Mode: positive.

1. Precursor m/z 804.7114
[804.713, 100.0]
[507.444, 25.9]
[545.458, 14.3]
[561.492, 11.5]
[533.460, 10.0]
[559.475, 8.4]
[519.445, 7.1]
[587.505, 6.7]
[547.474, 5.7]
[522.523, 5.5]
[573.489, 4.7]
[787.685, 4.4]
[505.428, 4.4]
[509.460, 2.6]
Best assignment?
The ion is C50H94NO6+. (p = 0.98). RT 9.7 min.
Annotated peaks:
- 505.428: C32H57O4+
- 507.444: C32H59O4+
- 522.523: C34H68NO2+
- 533.460: C34H61O4+
- 545.458: C35H61O4+
- 547.474: C35H63O4+
- 559.475: C36H63O4+
- 573.489: C37H65O4+
- 587.505: C38H67O4+
- 787.685: C50H91O6+
- 804.713: C50H94NO6+ precursor

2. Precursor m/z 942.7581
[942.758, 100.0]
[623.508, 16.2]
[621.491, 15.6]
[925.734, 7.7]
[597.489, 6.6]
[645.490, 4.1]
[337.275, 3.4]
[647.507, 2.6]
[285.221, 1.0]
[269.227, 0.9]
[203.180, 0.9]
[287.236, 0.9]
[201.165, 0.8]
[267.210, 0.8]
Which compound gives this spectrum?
The ion is C61H100NO6+. (p = 1.00). RT 9.7 min.
Annotated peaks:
- 201.165: C15H21+
- 203.180: C15H23+
- 267.210: C20H27+
- 269.227: C20H29+
- 285.221: C20H29O+
- 287.236: C20H31O+
- 337.275: C21H37O3+
- 597.489: C39H65O4+
- 645.490: C43H65O4+
- 647.507: C43H67O4+
- 925.734: C61H97O6+
- 942.758: C61H100NO6+ precursor

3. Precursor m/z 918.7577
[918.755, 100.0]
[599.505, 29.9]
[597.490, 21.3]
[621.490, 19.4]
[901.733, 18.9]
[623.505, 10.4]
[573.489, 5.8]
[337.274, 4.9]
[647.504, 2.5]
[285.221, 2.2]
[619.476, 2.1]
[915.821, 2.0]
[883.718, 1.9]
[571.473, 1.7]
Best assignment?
The ion is C59H100NO6+. Likely class: Glycerolipids. (p = 1.00). RT 9.8 min.
Annotated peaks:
- 285.221: C20H29O+
- 337.274: C21H37O3+
- 571.473: C37H63O4+
- 573.489: C37H65O4+
- 599.505: C39H67O4+
- 621.490: C41H65O4+
- 623.505: C41H67O4+
- 647.504: C43H67O4+
- 883.718: C59H95O5+
- 901.733: C59H97O6+
- 918.755: C59H100NO6+ precursor

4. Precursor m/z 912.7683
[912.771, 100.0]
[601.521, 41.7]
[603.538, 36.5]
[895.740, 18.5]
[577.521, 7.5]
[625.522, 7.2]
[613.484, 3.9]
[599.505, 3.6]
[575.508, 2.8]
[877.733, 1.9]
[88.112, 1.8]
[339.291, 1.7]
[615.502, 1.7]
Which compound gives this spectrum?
The ion is C57H102NO7+. (p = 0.99). RT 9.8 min.
Annotated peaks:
- 599.505: C39H67O4+
- 601.521: C39H69O4+
- 613.484: C39H65O5+
- 625.522: C41H69O4+
- 877.733: C57H97O6+
- 895.740: C57H99O7+
- 912.771: C57H102NO7+ precursor

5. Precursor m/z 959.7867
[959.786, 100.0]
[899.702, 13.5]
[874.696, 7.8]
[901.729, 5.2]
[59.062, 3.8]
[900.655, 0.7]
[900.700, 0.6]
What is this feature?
The ion is C61H103N2O6+. Another ion of the same compound would help confirm this. (p = 0.91). RT 9.8 min.
Annotated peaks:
- 874.696: C56H92NO6+
- 900.700: C58H94NO6+
- 901.729: C59H97O6+
- 959.786: C61H103N2O6+ precursor

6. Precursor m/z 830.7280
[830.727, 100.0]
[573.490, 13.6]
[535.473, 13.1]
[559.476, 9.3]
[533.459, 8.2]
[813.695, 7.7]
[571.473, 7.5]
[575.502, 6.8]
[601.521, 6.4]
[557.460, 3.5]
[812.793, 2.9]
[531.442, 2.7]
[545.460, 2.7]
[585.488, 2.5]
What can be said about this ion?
Lipid: TG 49:4 (C52H92O6, [M+NH4]+). RT 9.8 min.
Annotated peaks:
- 531.442: C34H59O4+
- 533.459: C34H61O4+
- 535.473: C34H63O4+
- 545.460: C35H61O4+
- 557.460: C36H61O4+
- 559.476: C36H63O4+
- 571.473: C37H63O4+
- 573.490: C37H65O4+
- 575.502: C37H67O4+
- 585.488: C38H65O4+
- 601.521: C39H69O4+
- 813.695: C52H93O6+
- 830.727: C52H96NO6+ precursor

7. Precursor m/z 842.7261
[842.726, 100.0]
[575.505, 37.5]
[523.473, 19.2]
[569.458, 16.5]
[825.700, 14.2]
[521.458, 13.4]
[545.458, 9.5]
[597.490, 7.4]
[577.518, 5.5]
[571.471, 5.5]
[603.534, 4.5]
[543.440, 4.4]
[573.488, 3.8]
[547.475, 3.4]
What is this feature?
The ion is C53H96NO6+. (p = 0.99). RT 9.8 min.
Annotated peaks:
- 523.473: C33H63O4+
- 543.440: C35H59O4+
- 545.458: C35H61O4+
- 547.475: C35H63O4+
- 569.458: C37H61O4+
- 571.471: C37H63O4+
- 573.488: C37H65O4+
- 575.505: C37H67O4+
- 577.518: C37H69O4+
- 597.490: C39H65O4+
- 603.534: C39H71O4+
- 825.700: C53H93O6+
- 842.726: C53H96NO6+ precursor

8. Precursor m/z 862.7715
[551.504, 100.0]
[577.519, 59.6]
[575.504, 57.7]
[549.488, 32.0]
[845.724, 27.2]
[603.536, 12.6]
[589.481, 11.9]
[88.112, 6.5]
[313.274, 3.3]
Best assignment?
No annotation. RT 9.8 min.

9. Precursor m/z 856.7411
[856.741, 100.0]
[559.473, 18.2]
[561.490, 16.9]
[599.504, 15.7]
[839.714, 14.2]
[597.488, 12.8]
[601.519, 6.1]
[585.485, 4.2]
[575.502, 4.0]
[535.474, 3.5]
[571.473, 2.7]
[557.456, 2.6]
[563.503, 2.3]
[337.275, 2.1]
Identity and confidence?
Lipid: TG 51:5 (C54H94O6, [M+NH4]+). Sum composition; the individual chains are not resolved. RT 9.9 min.
Annotated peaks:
- 535.474: C34H63O4+
- 557.456: C36H61O4+
- 559.473: C36H63O4+
- 561.490: C36H65O4+
- 563.503: C36H67O4+
- 571.473: C37H63O4+
- 575.502: C37H67O4+
- 585.485: C38H65O4+
- 597.488: C39H65O4+
- 599.504: C39H67O4+
- 601.519: C39H69O4+
- 839.714: C54H95O6+
- 856.741: C54H98NO6+ precursor

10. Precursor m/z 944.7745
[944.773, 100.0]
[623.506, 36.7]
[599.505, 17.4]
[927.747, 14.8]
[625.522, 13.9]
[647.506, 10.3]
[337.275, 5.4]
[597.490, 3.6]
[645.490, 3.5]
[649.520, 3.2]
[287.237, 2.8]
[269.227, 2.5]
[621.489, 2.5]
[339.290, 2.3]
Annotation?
The ion is C61H102NO6+. (p = 1.00). RT 9.9 min.
Annotated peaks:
- 269.227: C20H29+
- 287.237: C20H31O+
- 337.275: C21H37O3+
- 339.290: C21H39O3+
- 621.489: C41H65O4+
- 645.490: C43H65O4+
- 647.506: C43H67O4+
- 649.520: C43H69O4+
- 927.747: C61H99O6+
- 944.773: C61H102NO6+ precursor

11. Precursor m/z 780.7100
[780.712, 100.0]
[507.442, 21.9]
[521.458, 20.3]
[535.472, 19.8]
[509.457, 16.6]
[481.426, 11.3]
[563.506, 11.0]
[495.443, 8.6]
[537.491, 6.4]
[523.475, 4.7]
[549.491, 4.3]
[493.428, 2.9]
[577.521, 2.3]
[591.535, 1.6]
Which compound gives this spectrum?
Level 3: TG 45:1 | C48H90O6 | [M+NH4]+. RT 9.9 min.
Annotated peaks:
- 481.426: C30H57O4+
- 493.428: C31H57O4+
- 495.443: C31H59O4+
- 507.442: C32H59O4+
- 509.457: C32H61O4+
- 521.458: C33H61O4+
- 523.475: C33H63O4+
- 535.472: C34H63O4+
- 537.491: C34H65O4+
- 549.491: C35H65O4+
- 563.506: C36H67O4+
- 577.521: C37H69O4+
- 591.535: C38H71O4+
- 780.712: C48H94NO6+ precursor

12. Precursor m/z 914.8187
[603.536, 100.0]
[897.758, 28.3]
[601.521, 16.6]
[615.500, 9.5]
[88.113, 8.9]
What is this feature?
Likely formula C58H104O6 ([M+NH4]+, ion C58H108NO6+). Likely class: Glycerolipids. (p = 0.99). RT 9.9 min.
Annotated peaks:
- 601.521: C39H69O4+
- 603.536: C39H71O4+
- 615.500: C39H67O5+

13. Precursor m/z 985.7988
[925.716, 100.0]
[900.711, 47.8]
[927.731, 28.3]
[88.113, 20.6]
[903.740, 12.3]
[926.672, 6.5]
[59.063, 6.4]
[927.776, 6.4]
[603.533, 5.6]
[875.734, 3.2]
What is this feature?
The ion is C63H105N2O6+. Another ion of the same compound would help confirm this. (p = 0.94). RT 10.0 min.
Annotated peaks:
- 88.113: C5H14N+
- 900.711: C58H94NO6+
- 903.740: C59H99O6+
- 927.776: C62H103O5+

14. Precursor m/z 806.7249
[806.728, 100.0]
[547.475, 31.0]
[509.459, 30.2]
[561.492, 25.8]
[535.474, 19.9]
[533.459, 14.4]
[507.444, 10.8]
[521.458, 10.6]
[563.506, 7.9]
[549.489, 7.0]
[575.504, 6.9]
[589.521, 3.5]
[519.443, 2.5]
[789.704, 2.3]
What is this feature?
The ion is C50H96NO6+. (p = 1.00). RT 10.0 min.
Annotated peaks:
- 507.444: C32H59O4+
- 509.459: C32H61O4+
- 519.443: C33H59O4+
- 521.458: C33H61O4+
- 533.459: C34H61O4+
- 535.474: C34H63O4+
- 547.475: C35H63O4+
- 549.489: C35H65O4+
- 563.506: C36H67O4+
- 575.504: C37H67O4+
- 589.521: C38H69O4+
- 806.728: C50H96NO6+ precursor

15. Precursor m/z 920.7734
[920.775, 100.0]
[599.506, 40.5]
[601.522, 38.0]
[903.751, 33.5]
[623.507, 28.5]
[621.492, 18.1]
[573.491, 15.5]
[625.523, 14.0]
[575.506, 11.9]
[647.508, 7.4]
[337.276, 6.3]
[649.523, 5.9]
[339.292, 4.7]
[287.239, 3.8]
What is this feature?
The ion is C59H102NO6+. (p = 1.00). RT 10.0 min.
Annotated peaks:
- 287.239: C20H31O+
- 621.492: C41H65O4+
- 623.507: C41H67O4+
- 625.523: C41H69O4+
- 649.523: C43H69O4+
- 920.775: C59H102NO6+ precursor

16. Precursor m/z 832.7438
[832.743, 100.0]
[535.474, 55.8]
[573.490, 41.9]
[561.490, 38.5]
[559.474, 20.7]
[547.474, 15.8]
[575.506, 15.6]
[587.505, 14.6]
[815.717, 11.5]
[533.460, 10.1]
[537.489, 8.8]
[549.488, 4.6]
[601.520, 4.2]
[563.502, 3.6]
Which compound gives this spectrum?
[M+NH4]+ of TG 49:3, C52H94O6 (rule-based lipid annotation). RT 10.0 min.
Annotated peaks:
- 535.474: C34H63O4+
- 537.489: C34H65O4+
- 547.474: C35H63O4+
- 549.488: C35H65O4+
- 559.474: C36H63O4+
- 561.490: C36H65O4+
- 563.502: C36H67O4+
- 573.490: C37H65O4+
- 575.506: C37H67O4+
- 587.505: C38H67O4+
- 601.520: C39H69O4+
- 815.717: C52H95O6+
- 832.743: C52H98NO6+ precursor

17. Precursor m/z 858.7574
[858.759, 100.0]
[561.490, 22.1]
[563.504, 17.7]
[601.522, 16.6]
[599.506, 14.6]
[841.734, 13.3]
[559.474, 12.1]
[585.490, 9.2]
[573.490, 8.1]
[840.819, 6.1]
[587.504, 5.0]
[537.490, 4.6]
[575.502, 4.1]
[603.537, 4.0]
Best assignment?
The ion is C54H100NO6+. Likely class: Glycerolipids. (p = 1.00). RT 10.1 min.
Annotated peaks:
- 559.474: C36H63O4+
- 561.490: C36H65O4+
- 563.504: C36H67O4+
- 573.490: C37H65O4+
- 575.502: C37H67O4+
- 585.490: C38H65O4+
- 587.504: C38H67O4+
- 599.506: C39H67O4+
- 601.522: C39H69O4+
- 603.537: C39H71O4+
- 841.734: C54H97O6+
- 858.759: C54H100NO6+ precursor

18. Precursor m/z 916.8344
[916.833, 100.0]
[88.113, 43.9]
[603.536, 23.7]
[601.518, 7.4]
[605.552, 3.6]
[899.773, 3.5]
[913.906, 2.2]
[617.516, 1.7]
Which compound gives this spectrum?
The ion is C58H110NO6+. (p = 0.99). RT 10.1 min.
Annotated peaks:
- 601.518: C39H69O4+
- 603.536: C39H71O4+
- 605.552: C39H73O4+
- 916.833: C58H110NO6+ precursor

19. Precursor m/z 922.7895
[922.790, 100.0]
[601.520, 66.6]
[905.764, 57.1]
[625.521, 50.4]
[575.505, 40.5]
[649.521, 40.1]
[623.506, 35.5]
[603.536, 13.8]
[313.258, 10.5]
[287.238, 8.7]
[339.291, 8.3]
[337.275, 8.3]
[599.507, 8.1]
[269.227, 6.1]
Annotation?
The ion is C59H104NO6+. (p = 1.00). RT 10.1 min.
Annotated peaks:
- 269.227: C20H29+
- 287.238: C20H31O+
- 337.275: C21H37O3+
- 339.291: C21H39O3+
- 575.505: C37H67O4+
- 599.507: C39H67O4+
- 601.520: C39H69O4+
- 623.506: C41H67O4+
- 625.521: C41H69O4+
- 649.521: C43H69O4+
- 905.764: C59H101O6+
- 922.790: C59H104NO6+ precursor

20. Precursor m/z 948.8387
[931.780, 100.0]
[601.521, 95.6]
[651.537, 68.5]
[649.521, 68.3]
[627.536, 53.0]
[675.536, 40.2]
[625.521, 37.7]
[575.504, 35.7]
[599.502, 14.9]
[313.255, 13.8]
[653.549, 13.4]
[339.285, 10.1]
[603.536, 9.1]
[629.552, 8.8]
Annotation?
No annotation. RT 10.2 min.

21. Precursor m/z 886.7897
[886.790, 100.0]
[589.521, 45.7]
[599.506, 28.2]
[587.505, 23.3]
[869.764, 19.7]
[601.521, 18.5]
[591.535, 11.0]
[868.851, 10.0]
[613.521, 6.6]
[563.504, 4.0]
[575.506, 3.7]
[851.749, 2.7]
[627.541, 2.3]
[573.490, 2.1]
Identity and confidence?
triacylglycerol; TG 53:4; C56H100O6; [M+NH4]+. RT 10.3 min.
Annotated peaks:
- 563.504: C36H67O4+
- 573.490: C37H65O4+
- 575.506: C37H67O4+
- 587.505: C38H67O4+
- 589.521: C38H69O4+
- 591.535: C38H71O4+
- 599.506: C39H67O4+
- 601.521: C39H69O4+
- 613.521: C40H69O4+
- 851.749: C56H99O5+
- 869.764: C56H101O6+
- 886.790: C56H104NO6+ precursor

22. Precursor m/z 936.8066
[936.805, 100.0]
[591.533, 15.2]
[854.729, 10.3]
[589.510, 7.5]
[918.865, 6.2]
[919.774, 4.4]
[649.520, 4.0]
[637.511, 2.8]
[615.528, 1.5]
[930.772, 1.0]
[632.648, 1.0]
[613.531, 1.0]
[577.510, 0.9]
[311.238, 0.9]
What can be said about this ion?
The ion is C60H106NO6+. Likely class: Glycerolipids. (p = 0.99). RT 10.3 min.
Annotated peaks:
- 311.238: C22H31O+
- 591.533: C38H71O4+
- 649.520: C43H69O4+
- 854.729: C54H96NO6+
- 919.774: C60H103O6+
- 936.805: C60H106NO6+ precursor

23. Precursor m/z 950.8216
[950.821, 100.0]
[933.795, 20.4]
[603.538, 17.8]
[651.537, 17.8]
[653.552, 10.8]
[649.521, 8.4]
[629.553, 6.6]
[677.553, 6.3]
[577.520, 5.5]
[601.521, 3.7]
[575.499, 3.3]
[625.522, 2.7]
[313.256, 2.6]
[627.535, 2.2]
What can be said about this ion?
The ion is C61H108NO6+. (p = 1.00). RT 10.4 min.
Annotated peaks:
- 575.499: C37H67O4+
- 577.520: C37H69O4+
- 625.522: C41H69O4+
- 627.535: C41H71O4+
- 649.521: C43H69O4+
- 651.537: C43H71O4+
- 653.552: C43H73O4+
- 677.553: C45H73O4+
- 933.795: C61H105O6+
- 950.821: C61H108NO6+ precursor

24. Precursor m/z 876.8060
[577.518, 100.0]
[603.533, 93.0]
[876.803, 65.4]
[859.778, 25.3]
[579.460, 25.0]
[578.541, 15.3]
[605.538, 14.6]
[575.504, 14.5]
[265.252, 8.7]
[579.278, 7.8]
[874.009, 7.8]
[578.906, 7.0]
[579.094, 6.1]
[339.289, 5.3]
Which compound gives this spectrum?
Level 3: TG 52:2 | C55H102O6 | [M+NH4]+. Only the total of carbons and double bonds is known. RT 10.5 min.
Annotated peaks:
- 265.252: C18H33O+
- 339.289: C21H39O3+
- 575.504: C37H67O4+
- 577.518: C37H69O4+
- 579.460: C35H63O6+
- 603.533: C39H71O4+
- 859.778: C55H103O6+
- 876.803: C55H106NO6+ precursor

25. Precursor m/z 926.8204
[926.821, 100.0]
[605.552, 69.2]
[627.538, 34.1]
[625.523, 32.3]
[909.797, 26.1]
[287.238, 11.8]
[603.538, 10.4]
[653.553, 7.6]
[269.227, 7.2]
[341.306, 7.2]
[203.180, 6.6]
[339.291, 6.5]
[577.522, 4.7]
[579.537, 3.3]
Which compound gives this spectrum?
The ion is C59H108NO6+. (p = 1.00). RT 10.5 min.
Annotated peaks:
- 203.180: C15H23+
- 269.227: C20H29+
- 287.238: C20H31O+
- 341.306: C21H41O3+
- 603.538: C39H71O4+
- 625.523: C41H69O4+
- 627.538: C41H71O4+
- 653.553: C43H73O4+
- 926.821: C59H108NO6+ precursor

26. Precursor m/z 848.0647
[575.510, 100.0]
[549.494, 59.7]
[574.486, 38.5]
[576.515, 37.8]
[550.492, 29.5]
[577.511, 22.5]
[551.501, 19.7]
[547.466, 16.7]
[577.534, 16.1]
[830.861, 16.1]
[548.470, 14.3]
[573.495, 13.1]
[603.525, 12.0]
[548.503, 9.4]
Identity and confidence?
No confident match or formula. RT 10.6 min.

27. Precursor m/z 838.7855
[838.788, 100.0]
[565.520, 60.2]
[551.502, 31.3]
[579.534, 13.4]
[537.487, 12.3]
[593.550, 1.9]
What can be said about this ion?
triacylglycerol; TG 49:0; C52H100O6; [M+NH4]+. Only the total of carbons and double bonds is known. RT 10.6 min.
Annotated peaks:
- 537.487: C34H65O4+
- 551.502: C35H67O4+
- 565.520: C36H69O4+
- 579.534: C37H71O4+
- 838.788: C52H104NO6+ precursor

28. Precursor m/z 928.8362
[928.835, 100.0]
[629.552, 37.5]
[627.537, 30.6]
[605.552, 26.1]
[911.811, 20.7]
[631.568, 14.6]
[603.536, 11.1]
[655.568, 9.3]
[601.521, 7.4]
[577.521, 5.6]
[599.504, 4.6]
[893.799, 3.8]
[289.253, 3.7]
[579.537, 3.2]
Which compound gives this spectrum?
Level 3: TG 56:4 | C59H106O6 | [M+NH4]+. RT 10.7 min.
Annotated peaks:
- 289.253: C20H33O+
- 577.521: C37H69O4+
- 599.504: C39H67O4+
- 601.521: C39H69O4+
- 603.536: C39H71O4+
- 605.552: C39H73O4+
- 627.537: C41H71O4+
- 629.552: C41H73O4+
- 631.568: C41H75O4+
- 655.568: C43H75O4+
- 893.799: C59H105O5+
- 911.811: C59H107O6+
- 928.835: C59H110NO6+ precursor

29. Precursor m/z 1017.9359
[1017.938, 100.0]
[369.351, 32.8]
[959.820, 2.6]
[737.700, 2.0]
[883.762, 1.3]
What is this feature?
Unknown. RT 10.7 min.

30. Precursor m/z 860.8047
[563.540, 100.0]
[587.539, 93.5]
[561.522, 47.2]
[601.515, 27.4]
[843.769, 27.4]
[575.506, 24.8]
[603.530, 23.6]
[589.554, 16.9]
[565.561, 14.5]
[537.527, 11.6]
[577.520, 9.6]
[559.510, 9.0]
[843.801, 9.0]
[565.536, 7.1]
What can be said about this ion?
The ion is C55H106NO5+. (p = 0.99). RT 10.8 min.
Annotated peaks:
- 537.527: C35H69O3+
- 559.510: C37H67O3+
- 561.522: C37H69O3+
- 563.540: C37H71O3+
- 575.506: C37H67O4+
- 577.520: C37H69O4+
- 587.539: C39H71O3+
- 589.554: C39H73O3+
- 603.530: C39H71O4+

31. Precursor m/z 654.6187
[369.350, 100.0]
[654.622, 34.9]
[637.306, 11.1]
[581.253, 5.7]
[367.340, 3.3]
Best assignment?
cholesteryl ester; CE 17:1; C44H76O2; [M+NH4]+. RT 10.8 min.
Annotated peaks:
- 369.350: C27H45+
- 654.622: C44H80NO2+ precursor

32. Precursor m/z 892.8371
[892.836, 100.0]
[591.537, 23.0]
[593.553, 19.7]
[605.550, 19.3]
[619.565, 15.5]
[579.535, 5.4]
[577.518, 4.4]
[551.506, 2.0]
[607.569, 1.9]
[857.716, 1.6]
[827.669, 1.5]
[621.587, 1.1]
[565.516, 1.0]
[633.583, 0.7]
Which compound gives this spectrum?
triacylglycerol; TG 53:1; C56H106O6; [M+NH4]+. RT 10.9 min.
Annotated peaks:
- 551.506: C35H67O4+
- 565.516: C36H69O4+
- 577.518: C37H69O4+
- 579.535: C37H71O4+
- 591.537: C38H71O4+
- 593.553: C38H73O4+
- 605.550: C39H73O4+
- 607.569: C39H75O4+
- 619.565: C40H75O4+
- 892.836: C56H110NO6+ precursor

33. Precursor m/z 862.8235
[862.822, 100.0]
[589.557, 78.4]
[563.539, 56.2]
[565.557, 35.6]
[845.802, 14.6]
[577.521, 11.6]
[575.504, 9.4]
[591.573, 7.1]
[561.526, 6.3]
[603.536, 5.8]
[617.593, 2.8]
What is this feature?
Level 3: C55H104O5 | [M+NH4]+ | TG O-52:2 or isomer. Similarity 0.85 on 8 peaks. RT 10.9 min.
Annotated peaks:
- 561.526: C37H69O3+
- 563.539: C37H71O3+
- 565.557: C37H73O3+
- 589.557: C39H73O3+
- 862.822: C55H108NO5+ precursor

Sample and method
Sample origin: Homo sapiens
Study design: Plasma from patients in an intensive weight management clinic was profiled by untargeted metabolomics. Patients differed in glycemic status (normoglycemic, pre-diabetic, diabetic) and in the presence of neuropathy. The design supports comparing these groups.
Material: plasma
Clinical group: Pre-diabetic
Neuropathy: no neuropathy
Method: reversed-phase LC-MS QTOF positive mode
Study: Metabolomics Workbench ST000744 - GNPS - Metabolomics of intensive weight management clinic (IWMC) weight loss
